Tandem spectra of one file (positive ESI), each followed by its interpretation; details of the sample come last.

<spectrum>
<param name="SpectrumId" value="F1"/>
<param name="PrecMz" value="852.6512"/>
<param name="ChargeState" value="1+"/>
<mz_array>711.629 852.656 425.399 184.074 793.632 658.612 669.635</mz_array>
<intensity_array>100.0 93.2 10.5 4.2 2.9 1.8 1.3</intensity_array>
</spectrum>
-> Lipid: PE 44:4 (C49H90NO8P, [M+H]+). RT 8.7 min.
Peaks:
- 852.656 = C49H91NO8P+ (precursor)
- 711.629 = C47H83O4+
- 425.399 = C27H53O3+

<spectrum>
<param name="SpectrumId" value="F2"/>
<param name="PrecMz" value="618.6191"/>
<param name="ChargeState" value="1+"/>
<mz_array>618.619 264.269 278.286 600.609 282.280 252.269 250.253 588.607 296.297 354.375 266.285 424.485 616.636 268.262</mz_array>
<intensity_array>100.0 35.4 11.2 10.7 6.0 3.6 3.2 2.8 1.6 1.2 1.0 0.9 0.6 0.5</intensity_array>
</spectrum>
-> ceramide; Cer 41:1;O2; C41H81NO3; [M+H-H2O]+. RT 8.7 min.
Peaks:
- 618.619 = C41H80NO2+ (precursor)
- 600.609 = C41H78NO+ loss of H2O
- 588.607 = C40H78NO+ loss of CH2O
- 296.297 = C19H38NO+
- 282.280 = C18H36NO+
- 278.286 = C19H36N+
- 264.269 = C18H34N+
- 252.269 = C17H34N+
- 250.253 = C17H32N+

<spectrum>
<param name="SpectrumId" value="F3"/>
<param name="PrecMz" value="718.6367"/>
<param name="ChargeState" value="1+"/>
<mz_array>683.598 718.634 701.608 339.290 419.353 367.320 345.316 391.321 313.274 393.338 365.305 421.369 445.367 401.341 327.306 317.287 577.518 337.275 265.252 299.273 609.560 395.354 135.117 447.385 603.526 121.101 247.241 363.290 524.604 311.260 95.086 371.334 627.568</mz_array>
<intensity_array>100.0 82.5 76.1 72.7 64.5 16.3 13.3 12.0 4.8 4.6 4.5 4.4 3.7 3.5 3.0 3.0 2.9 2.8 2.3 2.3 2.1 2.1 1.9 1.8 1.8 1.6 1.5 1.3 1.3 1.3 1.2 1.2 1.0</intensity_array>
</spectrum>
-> Fragments are those of a diacylglycerol. Mass fits DG 18:1_24:3, C45H80O5, as [M+NH4]+. Chain lengths come from the fragments; sn-positions and double-bond positions are open. RT 8.8 min.
Peaks:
- 718.634 = C45H84NO5+ (precursor)
- 701.608 = C45H81O5+ loss of NH3
- 683.598 = C45H79O4+ loss of H2O + NH3
- 421.369 = C27H49O3+
- 419.353 = C27H47O3+
- 393.338 = C25H45O3+
- 391.321 = C25H43O3+
- 367.320 = C23H43O3+
- 365.305 = C23H41O3+
- 345.316 = C24H41O+
- 339.290 = C21H39O3+
- 313.274 = C19H37O3+

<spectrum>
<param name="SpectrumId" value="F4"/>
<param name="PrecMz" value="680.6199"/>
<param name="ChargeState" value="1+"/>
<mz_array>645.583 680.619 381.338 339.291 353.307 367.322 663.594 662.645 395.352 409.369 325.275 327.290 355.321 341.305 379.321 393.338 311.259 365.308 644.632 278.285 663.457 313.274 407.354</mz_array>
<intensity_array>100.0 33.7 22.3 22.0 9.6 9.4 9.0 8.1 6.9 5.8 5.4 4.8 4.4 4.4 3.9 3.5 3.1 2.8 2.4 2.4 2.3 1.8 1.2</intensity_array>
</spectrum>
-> Fragments are those of a diacylglycerol. Mass fits DG 39:2, C42H78O5, as [M+NH4]+. RT 8.8 min.
Peaks:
- 680.619 = C42H82NO5+ (precursor)
- 663.594 = C42H79O5+ loss of NH3
- 645.583 = C42H77O4+ loss of H2O + NH3
- 409.369 = C26H49O3+
- 395.352 = C25H47O3+
- 381.338 = C24H45O3+
- 367.322 = C23H43O3+
- 355.321 = C22H43O3+
- 353.307 = C22H41O3+
- 341.305 = C21H41O3+
- 339.291 = C21H39O3+
- 327.290 = C20H39O3+
- 325.275 = C20H37O3+

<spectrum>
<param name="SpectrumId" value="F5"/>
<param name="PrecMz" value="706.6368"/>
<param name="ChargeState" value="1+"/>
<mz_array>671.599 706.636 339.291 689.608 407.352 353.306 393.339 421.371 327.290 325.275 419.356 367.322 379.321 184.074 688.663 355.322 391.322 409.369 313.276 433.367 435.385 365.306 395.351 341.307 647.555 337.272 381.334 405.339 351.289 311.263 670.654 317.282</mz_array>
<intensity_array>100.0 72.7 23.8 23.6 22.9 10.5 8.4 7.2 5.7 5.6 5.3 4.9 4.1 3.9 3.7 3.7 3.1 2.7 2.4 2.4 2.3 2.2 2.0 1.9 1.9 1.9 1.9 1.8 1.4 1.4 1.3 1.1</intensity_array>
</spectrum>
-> Lipid: DG 41:3 (C44H80O5, [M+NH4]+). RT 8.9 min.
Peaks:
- 706.636 = C44H84NO5+ (precursor)
- 689.608 = C44H81O5+ loss of NH3
- 671.599 = C44H79O4+ loss of H2O + NH3
- 421.371 = C27H49O3+
- 419.356 = C27H47O3+
- 407.352 = C26H47O3+
- 393.339 = C25H45O3+
- 379.321 = C24H43O3+
- 367.322 = C23H43O3+
- 353.306 = C22H41O3+
- 339.291 = C21H39O3+
- 327.290 = C20H39O3+
- 325.275 = C20H37O3+

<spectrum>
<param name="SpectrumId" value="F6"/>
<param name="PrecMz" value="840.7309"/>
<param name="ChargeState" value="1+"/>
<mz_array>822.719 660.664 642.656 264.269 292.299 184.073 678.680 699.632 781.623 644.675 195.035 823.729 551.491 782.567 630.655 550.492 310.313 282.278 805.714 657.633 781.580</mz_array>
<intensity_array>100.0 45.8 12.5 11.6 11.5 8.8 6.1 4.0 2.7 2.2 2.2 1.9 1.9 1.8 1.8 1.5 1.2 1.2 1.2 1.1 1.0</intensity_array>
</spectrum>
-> Likely formula C50H97NO8 ([M+H]+, ion C50H98NO8+). Class: Sphingolipids. (p = 0.98). RT 8.9 min.
Peaks:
- 822.719 = C50H96NO7+ loss of H2O
- 678.680 = C44H88NO3+
- 660.664 = C44H86NO2+
- 642.656 = C44H84NO+
- 292.299 = C20H38N+
- 264.269 = C18H34N+

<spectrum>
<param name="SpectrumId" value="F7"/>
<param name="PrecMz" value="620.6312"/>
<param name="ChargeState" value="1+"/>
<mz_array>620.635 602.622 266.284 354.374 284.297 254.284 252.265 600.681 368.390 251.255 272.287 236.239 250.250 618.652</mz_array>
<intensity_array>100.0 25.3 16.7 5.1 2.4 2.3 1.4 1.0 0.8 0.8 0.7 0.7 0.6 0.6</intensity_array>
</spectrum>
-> Composition C41H82NO2+; not identified further. Class: Sphingolipids. (p = 1.00). RT 8.9 min.
Peaks:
- 620.635 = C41H82NO2+ (precursor)
- 602.622 = C41H80NO+ loss of H2O
- 354.374 = C23H48NO+
- 284.297 = C18H38NO+
- 266.284 = C18H36N+
- 254.284 = C17H36N+

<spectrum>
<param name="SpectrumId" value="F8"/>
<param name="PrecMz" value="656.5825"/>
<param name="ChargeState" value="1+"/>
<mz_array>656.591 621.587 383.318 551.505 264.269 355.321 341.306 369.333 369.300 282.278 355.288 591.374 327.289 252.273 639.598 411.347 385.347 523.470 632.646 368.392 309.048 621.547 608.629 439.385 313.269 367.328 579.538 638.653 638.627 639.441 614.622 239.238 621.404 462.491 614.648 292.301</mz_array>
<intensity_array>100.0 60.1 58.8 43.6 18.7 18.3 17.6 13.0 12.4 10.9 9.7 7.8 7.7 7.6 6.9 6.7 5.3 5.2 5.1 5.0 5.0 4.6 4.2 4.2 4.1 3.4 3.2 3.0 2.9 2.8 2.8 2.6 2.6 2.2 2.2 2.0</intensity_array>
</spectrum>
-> The ion is best explained as C39H78NO6+. RT 8.9 min.
Peaks:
- 656.591 = C39H78NO6+ (precursor)
- 621.547 = C39H73O5+ loss of H2O + NH3
- 579.538 = C37H71O4+ loss of C2H7NO2
- 551.505 = C35H67O4+
- 523.470 = C33H63O4+
- 411.347 = C25H47O4+
- 383.318 = C23H43O4+
- 369.300 = C22H41O4+
- 368.392 = C24H50NO+
- 355.321 = C22H43O3+
- 341.306 = C21H41O3+
- 327.289 = C20H39O3+
- 282.278 = C18H36NO+
- 264.269 = C18H34N+
- 239.238 = C16H31O+

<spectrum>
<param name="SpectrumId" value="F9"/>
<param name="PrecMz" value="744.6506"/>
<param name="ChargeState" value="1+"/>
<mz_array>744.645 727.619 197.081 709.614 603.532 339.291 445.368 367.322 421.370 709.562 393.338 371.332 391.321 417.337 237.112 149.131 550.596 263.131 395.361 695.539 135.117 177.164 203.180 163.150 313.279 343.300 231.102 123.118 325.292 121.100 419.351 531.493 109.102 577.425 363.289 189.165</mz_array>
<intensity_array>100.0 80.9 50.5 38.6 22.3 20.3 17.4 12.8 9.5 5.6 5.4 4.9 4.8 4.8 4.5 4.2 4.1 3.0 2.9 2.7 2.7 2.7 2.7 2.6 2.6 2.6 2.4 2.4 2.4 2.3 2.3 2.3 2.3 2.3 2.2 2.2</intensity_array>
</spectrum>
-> [M+NH4]+ of DG 44:5, C47H82O5 (rule-based lipid annotation). RT 8.9 min.
Peaks:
- 744.645 = C47H86NO5+ (precursor)
- 709.614 = C47H81O4+ loss of H2O + NH3
- 603.532 = C39H71O4+
- 550.596 = C37H76NO+
- 445.368 = C29H49O3+
- 421.370 = C27H49O3+
- 417.337 = C27H45O3+
- 393.338 = C25H45O3+
- 391.321 = C25H43O3+
- 371.332 = C26H43O+
- 367.322 = C23H43O3+
- 339.291 = C21H39O3+
- 237.112 = C13H17O4+
- 197.081 = C10H13O4+

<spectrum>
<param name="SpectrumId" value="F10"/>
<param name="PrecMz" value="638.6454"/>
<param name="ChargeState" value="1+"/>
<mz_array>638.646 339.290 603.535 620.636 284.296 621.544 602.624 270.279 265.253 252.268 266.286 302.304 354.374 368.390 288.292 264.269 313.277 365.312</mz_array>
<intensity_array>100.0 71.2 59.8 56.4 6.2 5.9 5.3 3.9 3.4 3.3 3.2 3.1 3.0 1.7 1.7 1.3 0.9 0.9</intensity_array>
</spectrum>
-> Likely formula C41H83NO3 ([M+H]+, ion C41H84NO3+). Class: Sphingolipids. (p = 0.99). RT 9.0 min.
Peaks:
- 638.646 = C41H84NO3+ (precursor)
- 620.636 = C41H82NO2+ loss of H2O
- 602.624 = C41H80NO+ loss of 2 H2O
- 354.374 = C23H48NO+
- 339.290 = C21H39O3+
- 302.304 = C18H40NO2+
- 284.296 = C18H38NO+
- 270.279 = C17H36NO+
- 266.286 = C18H36N+
- 265.253 = C18H33O+
- 252.268 = C17H34N+

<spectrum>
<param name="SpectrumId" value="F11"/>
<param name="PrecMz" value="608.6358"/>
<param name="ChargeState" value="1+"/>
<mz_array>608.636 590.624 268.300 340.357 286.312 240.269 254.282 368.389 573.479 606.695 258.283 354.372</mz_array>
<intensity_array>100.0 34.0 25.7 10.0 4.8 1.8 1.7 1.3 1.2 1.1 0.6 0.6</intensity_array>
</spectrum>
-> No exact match. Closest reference: Cer 40:0;O2 ([M+H]+ 624.6289), shifted by -15.9949 (-O). 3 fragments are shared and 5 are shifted. Formula C40H81NO2, [M+H]+. Reads as one oxygen fewer (a deoxy form). The formula is firmer than the structure. RT 9.0 min.
Peaks:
- 608.636 = C40H82NO2+ (precursor)
- 590.624 = C40H80NO+ loss of H2O
- 368.389 = C24H50NO+
- 340.357 = C22H46NO+
- 286.312 = C18H40NO+
- 268.300 = C18H38N+
- 240.269 = C16H34N+

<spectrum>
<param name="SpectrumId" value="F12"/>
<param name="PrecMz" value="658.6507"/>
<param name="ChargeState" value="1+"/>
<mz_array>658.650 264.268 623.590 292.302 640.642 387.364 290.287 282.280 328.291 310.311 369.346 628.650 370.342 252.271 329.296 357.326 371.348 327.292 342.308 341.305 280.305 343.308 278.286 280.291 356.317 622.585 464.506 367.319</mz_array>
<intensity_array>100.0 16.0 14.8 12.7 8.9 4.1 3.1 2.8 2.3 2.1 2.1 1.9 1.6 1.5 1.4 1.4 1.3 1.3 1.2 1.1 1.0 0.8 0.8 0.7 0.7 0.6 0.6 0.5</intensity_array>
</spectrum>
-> [M+H-H2O]+ of Cer 44:2;O2, C44H85NO3 (rule-based lipid annotation). RT 9.0 min.
Peaks:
- 658.650 = C44H84NO2+ (precursor)
- 640.642 = C44H82NO+ loss of H2O
- 387.364 = C27H47O+
- 310.311 = C20H40NO+
- 292.302 = C20H38N+
- 290.287 = C20H36N+
- 282.280 = C18H36NO+
- 278.286 = C19H36N+
- 264.268 = C18H34N+
- 252.271 = C17H34N+

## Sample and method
Organism: Homo sapiens
This injection: strain: HepG2; method: positive mode QTOF; material: cultured liver cells
Project: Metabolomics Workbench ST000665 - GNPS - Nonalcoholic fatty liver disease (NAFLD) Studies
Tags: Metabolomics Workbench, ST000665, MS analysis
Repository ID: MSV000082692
